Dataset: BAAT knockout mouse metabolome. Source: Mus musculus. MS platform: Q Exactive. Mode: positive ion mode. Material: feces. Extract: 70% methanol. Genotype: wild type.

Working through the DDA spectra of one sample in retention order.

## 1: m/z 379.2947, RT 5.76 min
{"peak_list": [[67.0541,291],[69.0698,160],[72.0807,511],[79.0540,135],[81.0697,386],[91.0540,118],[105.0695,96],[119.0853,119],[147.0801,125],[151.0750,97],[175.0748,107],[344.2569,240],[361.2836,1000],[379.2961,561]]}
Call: Ion C22H39N2O3+, likely [M+H]+ of C22H38N2O3; structure open. Confidence 0.73.
Assigned peaks: 379.2961 C22H39N2O3+ (precursor); 361.2836 C22H37N2O2+ (H2O lost); 344.2569 C22H34NO2+ (H2O + NH3 lost); 175.0748 C11H11O2+; 151.0750 C9H11O2+; 147.0801 C10H11O+; 119.0853 C9H11+; 105.0695 C8H9+; 91.0540 C7H7+; 81.0697 C6H9+; 79.0540 C6H7+; 72.0807 C4H10N+; 69.0698 C5H9+; 67.0541 C5H7+

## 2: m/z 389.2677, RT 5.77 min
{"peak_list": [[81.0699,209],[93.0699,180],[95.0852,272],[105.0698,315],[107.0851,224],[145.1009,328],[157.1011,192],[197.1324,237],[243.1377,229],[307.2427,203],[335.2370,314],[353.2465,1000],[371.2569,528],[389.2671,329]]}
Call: Ion formula C24H37O4+; adduct and structure open. Likely class: Steroids and steroid derivatives. Confidence 1.00.
Assigned peaks: 389.2671 C24H37O4+ (precursor); 371.2569 C24H35O3+ (H2O lost); 353.2465 C24H33O2+ (2 H2O lost); 335.2370 C24H31O+ (3 H2O lost); 307.2427 C23H31+ (CH6O4 lost); 243.1377 C16H19O2+ (C8H18O2 lost); 197.1324 C15H17+ (C9H20O4 lost); 157.1011 C12H13+; 145.1009 C11H13+; 107.0851 C8H11+; 105.0698 C8H9+; 95.0852 C7H11+; 93.0699 C7H9+; 81.0699 C6H9+

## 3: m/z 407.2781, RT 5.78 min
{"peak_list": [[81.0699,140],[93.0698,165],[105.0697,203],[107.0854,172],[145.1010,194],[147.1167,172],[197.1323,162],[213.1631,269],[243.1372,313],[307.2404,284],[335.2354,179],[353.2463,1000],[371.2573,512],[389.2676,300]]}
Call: Neutral formula C24H38O5 ([M+H]+); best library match 3-alpha-7-beta-12-keto, SMILES CC(CCC(=O)O)C1CCC2C3C(O)CC4CC(O)CCC4(C)C3CC(=O)C12C. Belongs to Lipids and lipid-like molecules / Steroids and steroid derivatives.
Assigned peaks: 389.2676 C24H37O4+ (H2O lost); 371.2573 C24H35O3+ (2 H2O lost); 353.2463 C24H33O2+ (3 H2O lost); 335.2354 C24H31O+ (H8O4 lost); 307.2404 C23H31+ (CH8O5 lost); 213.1631 C16H21+ (C8H18O5 lost); 197.1323 C15H17+; 147.1167 C11H15+; 145.1010 C11H13+; 107.0854 C8H11+; 105.0697 C8H9+; 93.0698 C7H9+; 81.0699 C6H9+

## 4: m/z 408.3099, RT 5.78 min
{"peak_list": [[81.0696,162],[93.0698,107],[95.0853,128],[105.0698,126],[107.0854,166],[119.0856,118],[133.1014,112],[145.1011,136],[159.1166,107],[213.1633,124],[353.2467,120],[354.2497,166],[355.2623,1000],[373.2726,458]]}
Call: Ion formula C24H42NO4+; adduct and structure open. Likely class: Steroids and steroid derivatives. Confidence 1.00.
Candidates for C24H38O4 [M+NH4]+, with the chance of each: Apocholic acid, CC(CCC(=O)O)C1CCC2=C3CCC4CC(O)CCC4(C)C3CC(O)C21C 0.37; 7alpha-hydroxy-3-oxo-5beta-cholan-24-oate, CC(CCC(=O)O)C1CCC2C3C(O)CC4CC(=O)CCC4(C)C3CCC12C 0.07; something else 0.56
Assigned peaks: 373.2726 C24H37O3+ (H2O + NH3 lost); 355.2623 C24H35O2+ (2 H2O + NH3 lost); 213.1633 C16H21+ (C8H21NO4 lost); 159.1166 C12H15+; 145.1011 C11H13+; 133.1014 C10H13+; 119.0856 C9H11+; 107.0854 C8H11+; 105.0698 C8H9+; 95.0853 C7H11+; 93.0698 C7H9+; 81.0696 C6H9+

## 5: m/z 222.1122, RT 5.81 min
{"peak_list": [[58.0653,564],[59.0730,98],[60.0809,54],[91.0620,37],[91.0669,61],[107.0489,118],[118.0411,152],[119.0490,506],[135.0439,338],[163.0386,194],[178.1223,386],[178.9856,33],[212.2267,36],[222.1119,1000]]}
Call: Ion formula C12H16NO3+; adduct and structure open. Confidence 1.00.
Assigned peaks: 222.1119 C12H16NO3+ (precursor); 178.1223 C11H16NO+ (CO2 lost); 163.0386 C9H7O3+ (C3H9N lost); 135.0439 C8H7O2+ (C4H9NO lost); 119.0490 C8H7O+ (C4H9NO2 lost); 118.0411 C8H6O+•; 107.0489 C7H7O+ (C5H9NO2 lost); 60.0809 C3H10N+ (C9H6O3 lost); 58.0653 C3H8N+ (C9H8O3 lost)

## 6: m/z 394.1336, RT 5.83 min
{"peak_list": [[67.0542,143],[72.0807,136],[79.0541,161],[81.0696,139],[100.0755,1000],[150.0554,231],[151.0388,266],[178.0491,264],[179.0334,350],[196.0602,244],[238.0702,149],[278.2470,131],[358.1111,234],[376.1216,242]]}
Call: Ion C15H24NO11+, likely [M+H]+ of C15H23NO11; structure open. Confidence 0.93.
Candidates for C15H23NO11 [M+H]+, with the chance of each: CC(=O)NC1C(O)CC(O)(C(=O)O)OC1C(OC(C)=O)C(O)COC(C)=O 0.30; CC(=O)NC(C(O)CC(=O)C(=O)O)C(O)C(OC(C)=O)C(O)COC(C)=O 0.09; CC(=O)NC1C(O)CC(O)(C(=O)O)OC1C(O)C(COC(C)=O)OC(C)=O 0.07; CC(=O)NC1C(C(O)C(O)CO)OC(O)(C(=O)O)C(C(C)=O)(C(C)=O)C1O 0.04; something else 0.50
Assigned peaks: 196.0602 C9H10NO4+ (C6H14O7 lost); 179.0334 C9H7O4+; 178.0491 C9H8NO3+; 151.0388 C8H7O3+; 150.0554 C8H8NO2+; 100.0755 C5H10NO+; 81.0696 C6H9+; 79.0541 C6H7+; 72.0807 C4H10N+; 67.0542 C5H7+

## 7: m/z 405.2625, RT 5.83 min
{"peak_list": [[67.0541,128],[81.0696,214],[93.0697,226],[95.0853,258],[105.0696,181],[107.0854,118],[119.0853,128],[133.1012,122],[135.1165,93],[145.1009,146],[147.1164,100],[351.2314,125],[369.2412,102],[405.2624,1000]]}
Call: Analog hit: Blinin | CC(=O)OCC12CCC(C)C(C)(CCC3=CC(=O)OC3)C1CC(O)C=C2CO | [M+H-H2O]+ | delta +30.0470 | +C2H6. Ion formula C24H37O5+. Treat the relationship as a lead only.
Assigned peaks: 405.2624 C24H37O5+ (precursor); 147.1164 C11H15+; 145.1009 C11H13+; 135.1165 C10H15+; 133.1012 C10H13+; 119.0853 C9H11+; 107.0854 C8H11+; 105.0696 C8H9+; 95.0853 C7H11+; 93.0697 C7H9+; 81.0696 C6H9+; 67.0541 C5H7+

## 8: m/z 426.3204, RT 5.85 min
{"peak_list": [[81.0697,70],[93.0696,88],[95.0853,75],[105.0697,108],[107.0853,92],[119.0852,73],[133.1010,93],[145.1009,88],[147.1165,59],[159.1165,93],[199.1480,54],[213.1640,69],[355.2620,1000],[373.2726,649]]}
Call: cholic acid, C24H40O5, [M+NH4]+, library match (level 2). SMILES CC(CCC(=O)O)C1CCC2C3C(O)CC4CC(O)CCC4(C)C3CC(O)C12C. (Steroids and steroid derivatives).
Assigned peaks: 373.2726 C24H37O3+ (2 H2O + NH3 lost); 355.2620 C24H35O2+ (H9NO3 lost); 213.1640 C16H21+; 199.1480 C15H19+; 159.1165 C12H15+; 147.1165 C11H15+; 145.1009 C11H13+; 133.1010 C10H13+; 119.0852 C9H11+; 107.0853 C8H11+; 105.0697 C8H9+; 95.0853 C7H11+; 93.0696 C7H9+; 81.0697 C6H9+

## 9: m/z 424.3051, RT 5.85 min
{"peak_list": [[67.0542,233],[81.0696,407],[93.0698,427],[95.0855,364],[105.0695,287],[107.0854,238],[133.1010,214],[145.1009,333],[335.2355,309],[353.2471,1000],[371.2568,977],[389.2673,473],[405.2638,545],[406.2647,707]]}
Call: Ion C24H42NO5+, likely [M+NH4]+ of C24H38O5; structure open. Likely class: Steroids and steroid derivatives. Confidence 0.95.
Candidates for C24H38O5 [M+NH4]+, with the chance of each: 3-Dehydrocholic acid, CC(CCC(=O)O)C1CCC2C3C(O)CC4CC(=O)CCC4(C)C3CC(O)C12C 0.16; something else 0.84
Assigned peaks: 389.2673 C24H37O4+ (H2O + NH3 lost); 371.2568 C24H35O3+ (2 H2O + NH3 lost); 353.2471 C24H33O2+ (H9NO3 lost); 335.2355 C24H31O+ (H11NO4 lost); 145.1009 C11H13+; 133.1010 C10H13+; 107.0854 C8H11+; 105.0695 C8H9+; 95.0855 C7H11+; 93.0698 C7H9+; 81.0696 C6H9+; 67.0542 C5H7+

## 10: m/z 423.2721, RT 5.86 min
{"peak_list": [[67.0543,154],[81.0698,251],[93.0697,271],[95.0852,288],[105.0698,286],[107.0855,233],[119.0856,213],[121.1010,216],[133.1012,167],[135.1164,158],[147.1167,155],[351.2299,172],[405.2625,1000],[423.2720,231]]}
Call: Ion C24H39O6+, likely [M+H]+ of C24H38O6; structure open. Confidence 0.78.
Assigned peaks: 423.2720 C24H39O6+ (precursor); 405.2625 C24H37O5+ (H2O lost); 351.2299 C24H31O2+ (H8O4 lost); 147.1167 C11H15+; 135.1164 C10H15+; 133.1012 C10H13+; 121.1010 C9H13+; 119.0856 C9H11+; 107.0855 C8H11+; 105.0698 C8H9+; 95.0852 C7H11+; 93.0697 C7H9+; 81.0698 C6H9+; 67.0543 C5H7+

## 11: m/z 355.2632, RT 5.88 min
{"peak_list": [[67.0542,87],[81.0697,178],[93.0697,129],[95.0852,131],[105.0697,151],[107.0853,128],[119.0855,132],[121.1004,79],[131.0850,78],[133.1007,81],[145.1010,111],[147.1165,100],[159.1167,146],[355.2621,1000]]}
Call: Ion formula C24H35O2+; adduct and structure open. Likely class: Steroids and steroid derivatives. Possibly formed in the source. Confidence 1.00.
Assigned peaks: 355.2621 C24H35O2+ (precursor); 159.1167 C12H15+ (C12H20O2 lost); 147.1165 C11H15+; 145.1010 C11H13+; 133.1007 C10H13+; 131.0850 C10H11+; 121.1004 C9H13+; 119.0855 C9H11+; 107.0853 C8H11+; 105.0697 C8H9+; 95.0852 C7H11+; 93.0697 C7H9+; 81.0697 C6H9+; 67.0542 C5H7+

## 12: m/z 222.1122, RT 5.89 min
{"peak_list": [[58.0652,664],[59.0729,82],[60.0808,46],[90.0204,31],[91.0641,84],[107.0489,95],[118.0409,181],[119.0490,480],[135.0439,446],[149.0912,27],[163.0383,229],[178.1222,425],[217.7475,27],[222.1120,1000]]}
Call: Ion formula C12H16NO3+; adduct and structure open. Confidence 1.00.
Assigned peaks: 222.1120 C12H16NO3+ (precursor); 178.1222 C11H16NO+ (CO2 lost); 163.0383 C9H7O3+ (C3H9N lost); 135.0439 C8H7O2+ (C4H9NO lost); 119.0490 C8H7O+ (C4H9NO2 lost); 118.0409 C8H6O+•; 107.0489 C7H7O+ (C5H9NO2 lost); 60.0808 C3H10N+ (C9H6O3 lost); 58.0652 C3H8N+ (C9H8O3 lost)

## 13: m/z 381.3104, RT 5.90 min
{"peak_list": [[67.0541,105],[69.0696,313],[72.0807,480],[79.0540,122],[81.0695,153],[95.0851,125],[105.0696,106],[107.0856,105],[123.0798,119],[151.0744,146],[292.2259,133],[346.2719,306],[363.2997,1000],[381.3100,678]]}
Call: Ion formula probably C22H41N2O3+. Confidence 0.56.
Assigned peaks: 381.3100 C22H41N2O3+ (precursor); 363.2997 C22H39N2O2+ (H2O lost); 292.2259 C18H30NO2+ (C4H11NO lost); 151.0744 C9H11O2+; 123.0798 C8H11O+; 107.0856 C8H11+; 105.0696 C8H9+; 95.0851 C7H11+; 81.0695 C6H9+; 79.0540 C6H7+; 72.0807 C4H10N+; 69.0696 C5H9+; 67.0541 C5H7+

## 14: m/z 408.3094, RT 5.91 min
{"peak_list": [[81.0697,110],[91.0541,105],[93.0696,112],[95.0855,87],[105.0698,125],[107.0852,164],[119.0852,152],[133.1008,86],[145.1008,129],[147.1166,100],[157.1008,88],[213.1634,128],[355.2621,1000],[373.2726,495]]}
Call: Ion formula C24H42NO4+; adduct and structure open. Likely class: Steroids and steroid derivatives. Confidence 1.00.
Candidates for C24H38O4 [M+NH4]+, with the chance of each: Apocholic acid, CC(CCC(=O)O)C1CCC2=C3CCC4CC(O)CCC4(C)C3CC(O)C21C 0.37; 7alpha-hydroxy-3-oxo-5beta-cholan-24-oate, CC(CCC(=O)O)C1CCC2C3C(O)CC4CC(=O)CCC4(C)C3CCC12C 0.07; something else 0.56
Assigned peaks: 373.2726 C24H37O3+ (H2O + NH3 lost); 355.2621 C24H35O2+ (2 H2O + NH3 lost); 213.1634 C16H21+ (C8H21NO4 lost); 157.1008 C12H13+; 147.1166 C11H15+; 145.1008 C11H13+; 133.1008 C10H13+; 119.0852 C9H11+; 107.0852 C8H11+; 105.0698 C8H9+; 95.0855 C7H11+; 93.0696 C7H9+; 91.0541 C7H7+; 81.0697 C6H9+

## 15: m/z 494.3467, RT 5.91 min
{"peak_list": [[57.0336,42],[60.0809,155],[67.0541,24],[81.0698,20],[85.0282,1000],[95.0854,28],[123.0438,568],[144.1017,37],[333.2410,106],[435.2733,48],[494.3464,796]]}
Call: Fragments are those of a acylcarnitine. Mass fits CAR 21:4;O2, C28H47NO6, as [M+H]+. The places of the oxygens and of any double bond are not determined.
Assigned peaks: 494.3464 C28H48NO6+ (precursor); 435.2733 C25H39O6+ (C3H9N lost); 333.2410 C21H33O3+ (C7H15NO3 lost); 123.0438 C7H7O2+; 85.0282 C4H5O2+; 60.0809 C3H10N+; 57.0336 C3H5O+

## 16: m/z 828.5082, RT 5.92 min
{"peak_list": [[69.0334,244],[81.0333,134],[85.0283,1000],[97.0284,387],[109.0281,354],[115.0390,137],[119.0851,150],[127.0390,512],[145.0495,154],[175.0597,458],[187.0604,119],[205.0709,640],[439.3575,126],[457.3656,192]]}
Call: Ion C43H74NO14+, likely [M+NH4]+ of C43H70O14; structure open. Confidence 0.92.
Assigned peaks: 457.3656 C30H49O3+; 439.3575 C30H47O2+; 205.0709 C8H13O6+; 187.0604 C8H11O5+; 175.0597 C7H11O5+; 145.0495 C6H9O4+; 127.0390 C6H7O3+; 119.0851 C9H11+; 115.0390 C5H7O3+; 109.0281 C6H5O2+; 97.0284 C5H5O2+; 85.0283 C4H5O2+; 81.0333 C5H5O+; 69.0334 C4H5O+

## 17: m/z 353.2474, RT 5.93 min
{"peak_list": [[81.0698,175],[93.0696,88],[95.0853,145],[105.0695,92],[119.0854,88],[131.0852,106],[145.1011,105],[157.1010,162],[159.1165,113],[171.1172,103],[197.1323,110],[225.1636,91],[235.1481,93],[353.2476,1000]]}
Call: Ion formula C24H33O2+; adduct and structure open. Possibly formed in the source. Confidence 0.92.
Assigned peaks: 353.2476 C24H33O2+ (precursor); 235.1481 C18H19+ (C6H14O2 lost); 225.1636 C17H21+ (C7H12O2 lost); 197.1323 C15H17+ (C9H16O2 lost); 171.1172 C13H15+ (C11H18O2 lost); 159.1165 C12H15+ (C12H18O2 lost); 157.1010 C12H13+ (C12H20O2 lost); 145.1011 C11H13+; 131.0852 C10H11+; 119.0854 C9H11+; 105.0695 C8H9+; 95.0853 C7H11+; 93.0696 C7H9+; 81.0698 C6H9+

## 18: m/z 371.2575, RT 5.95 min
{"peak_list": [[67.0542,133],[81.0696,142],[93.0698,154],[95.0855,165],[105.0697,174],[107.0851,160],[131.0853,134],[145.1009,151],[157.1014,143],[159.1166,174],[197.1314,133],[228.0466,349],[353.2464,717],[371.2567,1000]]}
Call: Ion formula C24H35O3+; adduct and structure open. Likely class: Steroids and steroid derivatives. Possibly formed in the source. Confidence 0.98.
Assigned peaks: 371.2567 C24H35O3+ (precursor); 353.2464 C24H33O2+ (H2O lost); 197.1314 C15H17+ (C9H18O3 lost); 159.1166 C12H15+; 157.1014 C12H13+; 145.1009 C11H13+; 131.0853 C10H11+; 107.0851 C8H11+; 105.0697 C8H9+; 95.0855 C7H11+; 93.0698 C7H9+; 81.0696 C6H9+; 67.0542 C5H7+

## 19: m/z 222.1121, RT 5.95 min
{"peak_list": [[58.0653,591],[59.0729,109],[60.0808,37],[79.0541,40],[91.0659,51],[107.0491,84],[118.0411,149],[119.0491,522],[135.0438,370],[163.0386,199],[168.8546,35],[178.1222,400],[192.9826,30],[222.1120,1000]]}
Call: Ion formula C12H16NO3+; adduct and structure open. Confidence 1.00.
Assigned peaks: 222.1120 C12H16NO3+ (precursor); 178.1222 C11H16NO+ (CO2 lost); 163.0386 C9H7O3+ (C3H9N lost); 135.0438 C8H7O2+ (C4H9NO lost); 119.0491 C8H7O+ (C4H9NO2 lost); 118.0411 C8H6O+•; 107.0491 C7H7O+ (C5H9NO2 lost); 79.0541 C6H7+ (C6H9NO3 lost); 60.0808 C3H10N+ (C9H6O3 lost); 58.0653 C3H8N+ (C9H8O3 lost)

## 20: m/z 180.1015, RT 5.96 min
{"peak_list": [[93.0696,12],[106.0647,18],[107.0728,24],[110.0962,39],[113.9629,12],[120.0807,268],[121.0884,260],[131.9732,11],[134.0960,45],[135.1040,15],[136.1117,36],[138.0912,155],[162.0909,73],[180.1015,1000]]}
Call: Ion formula C10H14NO2+; adduct and structure open. Likely class: Pyridines and derivatives. Confidence 1.00.
Assigned peaks: 180.1015 C10H14NO2+ (precursor); 162.0909 C10H12NO+ (H2O lost); 138.0912 C8H12NO+ (C2H2O lost); 136.1117 C9H14N+ (CO2 lost); 134.0960 C9H12N+ (CH2O2 lost); 121.0884 C8H11N+•; 120.0807 C8H10N+ (C2H4O2 lost); 110.0962 C7H12N+ (C3H2O2 lost); 106.0647 C7H8N+ (C3H6O2 lost); 93.0696 C7H9+ (C3H5NO2 lost)
